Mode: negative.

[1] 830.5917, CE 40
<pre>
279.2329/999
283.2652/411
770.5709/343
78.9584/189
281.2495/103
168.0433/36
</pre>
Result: PC 18:0_18:2, C44H84NO8P, [M+HCOO]-; phosphatidylcholine by its class-specific fragments. Retention time: 17.0 min.
Peaks: 78.9584 = O3P-; 279.2329 = C18H31O2-; 281.2495 = C18H33O2-; 283.2652 = C18H35O2-; 770.5709 = C43H81NO8P-

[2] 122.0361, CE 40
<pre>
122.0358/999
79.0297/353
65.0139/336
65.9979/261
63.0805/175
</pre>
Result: C5H4N3O-; most likely C5H5N3O as [M-H]-. No structure assigned. Confidence 0.98. Retention time: 17.2 min.
Peaks: 65.0139 = C3HN2-; 65.9979 = C3NO-; 79.0297 = C4H3N2-; 122.0358 = C5H4N3O- (precursor)
Candidates for C5H5N3O [M-H]-, with the chance of each: Pyrazinamide, NC(=O)c1cnccn1 (37%); other (63%)

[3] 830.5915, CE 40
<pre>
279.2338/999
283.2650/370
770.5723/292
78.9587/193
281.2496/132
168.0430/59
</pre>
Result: phosphatidylcholine; PC 36:2; C44H84NO8P; [M+HCOO]-. Retention time: 16.5 min.
Peaks: 78.9587 = O3P-; 168.0430 = C4H11NO4P-; 279.2338 = C18H31O2-; 281.2496 = C18H33O2-; 283.2650 = C18H35O2-; 770.5723 = C43H81NO8P-

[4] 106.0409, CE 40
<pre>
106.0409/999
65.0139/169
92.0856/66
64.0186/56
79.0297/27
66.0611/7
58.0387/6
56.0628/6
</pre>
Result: C5H4N3-; most likely C5H5N3 as [M-H]-. No structure assigned. Confidence 0.97. Retention time: 16.7 min.
Peaks: 64.0186 = C4H2N-; 65.0139 = C3HN2-; 79.0297 = C4H3N2-; 106.0409 = C5H4N3- (precursor)
Candidates for C5H5N3 [M-H]-, with the chance of each: 2-(1-aminoethylidene)propanedinitrile, CC(N)=C(C#N)C#N (6%); CC(CC#N)=NC#N (in silico) (5%); other (89%)

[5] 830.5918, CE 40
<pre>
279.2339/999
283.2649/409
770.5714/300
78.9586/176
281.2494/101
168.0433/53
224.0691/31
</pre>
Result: PC 18:0_18:2, C44H84NO8P, [M+HCOO]-; phosphatidylcholine by its class-specific fragments. Retention time: 16.8 min.
Peaks: 78.9586 = O3P-; 168.0433 = C4H11NO4P-; 279.2339 = C18H31O2-; 281.2494 = C18H33O2-; 283.2649 = C18H35O2-; 770.5714 = C43H81NO8P-

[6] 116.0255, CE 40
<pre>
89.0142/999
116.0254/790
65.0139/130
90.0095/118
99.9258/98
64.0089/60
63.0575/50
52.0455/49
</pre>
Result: C6H2N3-; most likely C6H3N3 as [M-H]-. No structure assigned. Confidence 0.98. Retention time: 17.3 min.
Peaks: 90.0095 = C4N3-; 116.0254 = C6H2N3- (precursor)
Candidates for C6H3N3 [M-H]-, with the chance of each: prop-1-ene-1,1,3-tricarbonitrile, N#CCC=C(C#N)C#N (12%); 1H-pyrrole-3,4-dicarbonitrile, N#Cc1c[nH]cc1C#N (3%); 1H-pyrrole-2,3-dicarbonitrile, N#Cc1cc[nH]c1C#N (3%); other (82%)

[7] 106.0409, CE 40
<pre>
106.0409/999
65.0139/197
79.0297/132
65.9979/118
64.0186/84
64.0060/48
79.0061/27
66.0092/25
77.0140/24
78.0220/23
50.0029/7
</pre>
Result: C5H4N3-; most likely C5H5N3 as [M-H]-. No structure assigned. Confidence 0.97. Retention time: 17.1 min.
Peaks: 64.0060 = C3N2-•; 64.0186 = C4H2N-; 65.0139 = C3HN2-; 77.0140 = C4HN2-; 78.0220 = C4H2N2-•; 79.0297 = C4H3N2-; 106.0409 = C5H4N3- (precursor)

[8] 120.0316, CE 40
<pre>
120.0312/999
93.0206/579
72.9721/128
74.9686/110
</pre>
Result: C4H2N5-; most likely C4H3N5 as [M-H]-. No structure assigned. Confidence 0.94. Retention time: 17.4 min.
Candidates for C4H3N5 [M-H]-, with the chance of each: 2H-triazolo[4,5-d]pyrimidine, c1ncc2n[nH]nc2n1 (13%); 1H-imidazo[4,5-d]imidazol-5-imine, N=C1N=c2nc[nH]c2=N1 (4%); 7H-imidazo[4,5-e][1,2,4]triazine, c1nnc2[nH]cnc2n1 (4%); other (79%)

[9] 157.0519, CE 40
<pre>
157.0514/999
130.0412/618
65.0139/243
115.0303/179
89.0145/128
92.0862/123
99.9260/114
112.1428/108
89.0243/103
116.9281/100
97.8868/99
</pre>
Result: C8H5N4-; most likely C8H6N4 as [M-H]-. No structure assigned. Confidence 0.92. Retention time: 16.4 min.
Peaks: 65.0139 = C3HN2-; 130.0412 = C7H4N3-; 157.0514 = C8H5N4- (precursor)
Candidates for C8H6N4 [M-H]-, with the chance of each: [3-(cyanoamino)phenyl]cyanamide, N#CNc1cccc(NC#N)c1 (13%); [2-(cyanoamino)phenyl]cyanamide, N#CNc1ccccc1NC#N (7%); other (80%)

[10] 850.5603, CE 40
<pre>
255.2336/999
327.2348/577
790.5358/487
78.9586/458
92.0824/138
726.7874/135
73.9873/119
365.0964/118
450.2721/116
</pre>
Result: [M+HCOO]- of PC 16:0_22:6, C46H80NO8P (rule-based lipid annotation). Chain lengths come from the fragments; sn-positions and double-bond positions are open. Retention time: 16.4 min.
Peaks: 78.9586 = O3P-; 255.2336 = C16H31O2-

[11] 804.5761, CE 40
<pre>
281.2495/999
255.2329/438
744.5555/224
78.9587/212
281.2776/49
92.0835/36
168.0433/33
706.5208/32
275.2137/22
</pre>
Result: Head-group and chain ions give phosphatidylcholine: PC 16:0_18:1, C42H82NO8P, [M+HCOO]-. Retention time: 16.4 min.
Peaks: 78.9587 = O3P-; 255.2329 = C16H31O2-; 281.2495 = C18H33O2-; 744.5555 = C41H79NO8P-

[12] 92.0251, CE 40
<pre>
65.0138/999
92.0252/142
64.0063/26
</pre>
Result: C4H2N3-; most likely C4H3N3 as [M-H]-. No structure assigned. Confidence 0.97. Retention time: 17.3 min.
Peaks: 65.0138 = C3HN2-; 92.0252 = C4H2N3- (precursor)

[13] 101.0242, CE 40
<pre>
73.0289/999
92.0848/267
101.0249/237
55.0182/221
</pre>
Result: Composition C4H5O3-; not identified further. Confidence 0.96. Retention time: 17.3 min.
Peaks: 55.0182 = C3H3O-; 73.0289 = C3H5O2-; 101.0249 = C4H5O3- (precursor)

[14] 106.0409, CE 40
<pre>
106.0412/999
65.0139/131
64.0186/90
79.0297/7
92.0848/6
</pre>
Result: C5H4N3-; most likely C5H5N3 as [M-H]-. No structure assigned. Confidence 0.98. Retention time: 16.6 min.
Peaks: 64.0186 = C4H2N-; 65.0139 = C3HN2-; 79.0297 = C4H3N2-; 106.0412 = C5H4N3- (precursor)
Candidates for C5H5N3 [M-H]-, with the chance of each: 2-(1-aminoethylidene)propanedinitrile, CC(N)=C(C#N)C#N (6%); CC(CC#N)=NC#N (in silico) (5%); other (89%)

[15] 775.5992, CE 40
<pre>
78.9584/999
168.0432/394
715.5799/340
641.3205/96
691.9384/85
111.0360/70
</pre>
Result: sphingomyelin; SM 36:1;O2; C41H83N2O6P; [M+HCOO]-. Only the total of carbons and double bonds is known. Retention time: 16.6 min.
Peaks: 78.9584 = O3P-; 168.0432 = C4H11NO4P-

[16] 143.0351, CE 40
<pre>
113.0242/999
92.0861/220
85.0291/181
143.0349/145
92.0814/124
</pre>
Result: Composition C6H7O4-; not identified further. Confidence 0.96. Retention time: 17.4 min.
Peaks: 85.0291 = C4H5O2-; 113.0242 = C5H5O3-; 143.0349 = C6H7O4- (precursor)

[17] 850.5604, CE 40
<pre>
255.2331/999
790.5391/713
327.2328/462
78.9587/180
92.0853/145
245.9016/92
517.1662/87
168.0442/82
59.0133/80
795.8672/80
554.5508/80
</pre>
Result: Lipid: PC 16:0_22:6 (C46H80NO8P, [M+HCOO]-). Retention time: 16.6 min.
Peaks: 59.0133 = C2H3O2-; 78.9587 = O3P-; 255.2331 = C16H31O2-; 327.2328 = C22H31O2-; 554.5508 = C35H72NO3-; 790.5391 = C45H77NO8P-

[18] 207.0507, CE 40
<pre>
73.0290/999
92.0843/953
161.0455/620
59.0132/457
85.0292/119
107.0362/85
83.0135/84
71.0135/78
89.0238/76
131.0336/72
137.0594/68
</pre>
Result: Composition C7H11O7-; not identified further. Confidence 1.00. Retention time: 16.8 min.
Peaks: 59.0132 = C2H3O2-; 71.0135 = C3H3O2-; 73.0290 = C3H5O2-; 83.0135 = C4H3O2-; 85.0292 = C4H5O2-; 89.0238 = C3H5O3-; 161.0455 = C6H9O5-

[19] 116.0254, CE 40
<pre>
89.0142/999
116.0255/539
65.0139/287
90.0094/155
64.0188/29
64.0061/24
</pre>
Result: C6H2N3-; most likely C6H3N3 as [M-H]-. No structure assigned. Confidence 0.99. Retention time: 17.1 min.
Peaks: 90.0094 = C4N3-; 116.0255 = C6H2N3- (precursor)
Candidates for C6H3N3 [M-H]-, with the chance of each: prop-1-ene-1,1,3-tricarbonitrile, N#CCC=C(C#N)C#N (12%); 1H-pyrrole-3,4-dicarbonitrile, N#Cc1c[nH]cc1C#N (3%); 1H-pyrrole-2,3-dicarbonitrile, N#Cc1cc[nH]c1C#N (3%); other (82%)

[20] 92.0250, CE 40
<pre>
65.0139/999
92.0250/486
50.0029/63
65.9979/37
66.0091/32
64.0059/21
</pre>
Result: C4H2N3-; most likely C4H3N3 as [M-H]-. No structure assigned. Confidence 0.97. Retention time: 17.0 min.
Peaks: 50.0029 = C3N-; 65.0139 = C3HN2-; 92.0250 = C4H2N3- (precursor)

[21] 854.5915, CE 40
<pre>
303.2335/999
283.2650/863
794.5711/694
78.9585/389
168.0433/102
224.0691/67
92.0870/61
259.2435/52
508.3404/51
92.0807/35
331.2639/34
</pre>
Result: PC 18:0_20:4, C46H84NO8P, [M+HCOO]-; phosphatidylcholine by its class-specific fragments. Retention time: 16.9 min.
Peaks: 78.9585 = O3P-; 168.0433 = C4H11NO4P-; 224.0691 = C7H15NO5P-; 259.2435 = C19H31-; 283.2650 = C18H35O2-; 303.2335 = C20H31O2-; 508.3404 = C25H51NO7P-; 794.5711 = C45H81NO8P-

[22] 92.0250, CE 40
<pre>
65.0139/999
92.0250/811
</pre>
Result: C4H2N3-; most likely C4H3N3 as [M-H]-. No structure assigned. Confidence 0.97. Retention time: 16.5 min.
Peaks: 65.0139 = C3HN2-; 92.0250 = C4H2N3- (precursor)

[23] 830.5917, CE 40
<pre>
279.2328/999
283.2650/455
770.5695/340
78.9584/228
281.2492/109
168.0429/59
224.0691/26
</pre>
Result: Lipid: PC 18:0_18:2 (C44H84NO8P, [M+HCOO]-). Retention time: 16.6 min.
Peaks: 78.9584 = O3P-; 168.0429 = C4H11NO4P-; 279.2328 = C18H31O2-; 281.2492 = C18H33O2-; 283.2650 = C18H35O2-; 770.5695 = C43H81NO8P-

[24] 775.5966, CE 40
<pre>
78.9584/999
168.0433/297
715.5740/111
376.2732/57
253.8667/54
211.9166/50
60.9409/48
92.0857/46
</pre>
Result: Lipid SM 36:1;O2 (C41H83N2O6P, [M+HCOO]-); chains and positions are not fixed. Confidence 0.97. Retention time: 16.7 min.
Peaks: 78.9584 = O3P-; 168.0433 = C4H11NO4P-; 715.5740 = C40H80N2O6P-

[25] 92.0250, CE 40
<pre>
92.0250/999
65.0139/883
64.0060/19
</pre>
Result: C4H2N3-; most likely C4H3N3 as [M-H]-. No structure assigned. Class: Organonitrogen compounds. Confidence 0.99. Retention time: 16.9 min.
Peaks: 65.0139 = C3HN2-; 92.0250 = C4H2N3- (precursor)
Candidates for C4H3N3 [M-H]-, with the chance of each: 2-(aminomethylidene)propanedinitrile, N#CC(C#N)=CN (29%); 2-aminobut-2-enedinitrile, N#CC=C(N)C#N (5%); 1H-pyrazole-4-carbonitrile, N#Cc1cn[nH]c1 (4%); other (62%)

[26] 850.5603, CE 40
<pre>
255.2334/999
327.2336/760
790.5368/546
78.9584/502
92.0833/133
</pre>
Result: Lipid: PC 16:0_22:6 (C46H80NO8P, [M+HCOO]-). Retention time: 16.8 min.
Peaks: 78.9584 = O3P-; 255.2334 = C16H31O2-; 327.2336 = C22H31O2-

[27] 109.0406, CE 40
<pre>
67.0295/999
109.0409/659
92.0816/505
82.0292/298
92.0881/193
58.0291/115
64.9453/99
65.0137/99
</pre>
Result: C5H5N2O-; most likely C5H6N2O as [M-H]-. No structure assigned. Confidence 0.98. Retention time: 16.5 min.
Peaks: 65.0137 = C3HN2-; 67.0295 = C3H3N2-; 82.0292 = C4H4NO-; 109.0409 = C5H5N2O- (precursor)
Candidates for C5H6N2O [M-H]-, with the chance of each: N-[(Z)-2-cyanoethenyl]acetamide, CC(=O)NC=CC#N (43%); N-(1-cyanoethenyl)acetamide, C=C(C#N)NC(C)=O (8%); other (49%)

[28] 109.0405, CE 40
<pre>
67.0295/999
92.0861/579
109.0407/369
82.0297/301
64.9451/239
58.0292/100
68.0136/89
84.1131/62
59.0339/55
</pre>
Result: C5H5N2O-; most likely C5H6N2O as [M-H]-. No structure assigned. Confidence 0.98. Retention time: 16.7 min.
Peaks: 67.0295 = C3H3N2-; 68.0136 = C3H2NO-; 82.0297 = C4H4NO-; 109.0407 = C5H5N2O- (precursor)
Candidates for C5H6N2O [M-H]-, with the chance of each: N-[(Z)-2-cyanoethenyl]acetamide, CC(=O)NC=CC#N (43%); N-(1-cyanoethenyl)acetamide, C=C(C#N)NC(C)=O (8%); other (49%)

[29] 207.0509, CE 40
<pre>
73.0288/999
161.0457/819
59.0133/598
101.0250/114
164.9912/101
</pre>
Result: Composition C7H11O7-; not identified further. Confidence 1.00. Retention time: 17.0 min.
Peaks: 59.0133 = C2H3O2-; 73.0288 = C3H5O2-; 101.0250 = C4H5O3-; 161.0457 = C6H9O5-

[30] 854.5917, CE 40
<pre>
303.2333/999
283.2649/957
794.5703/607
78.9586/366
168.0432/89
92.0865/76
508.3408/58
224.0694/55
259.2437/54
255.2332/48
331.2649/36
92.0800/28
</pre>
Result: Lipid: PC 18:0_20:4 (C46H84NO8P, [M+HCOO]-). Retention time: 16.8 min.
Peaks: 78.9586 = O3P-; 168.0432 = C4H11NO4P-; 224.0694 = C7H15NO5P-; 255.2332 = C16H31O2-; 259.2437 = C19H31-; 283.2649 = C18H35O2-; 303.2333 = C20H31O2-; 508.3408 = C25H51NO7P-; 794.5703 = C45H81NO8P-

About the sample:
Source: Canis lupus familiaris
Instrument: Thermo Q Exactive Orbitrap
Study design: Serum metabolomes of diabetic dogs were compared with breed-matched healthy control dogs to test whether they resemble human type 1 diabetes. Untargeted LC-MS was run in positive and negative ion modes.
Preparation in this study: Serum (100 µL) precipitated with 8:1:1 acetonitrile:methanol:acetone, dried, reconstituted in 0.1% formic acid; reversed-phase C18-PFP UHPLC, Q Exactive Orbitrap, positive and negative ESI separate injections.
Material: serum
Sample: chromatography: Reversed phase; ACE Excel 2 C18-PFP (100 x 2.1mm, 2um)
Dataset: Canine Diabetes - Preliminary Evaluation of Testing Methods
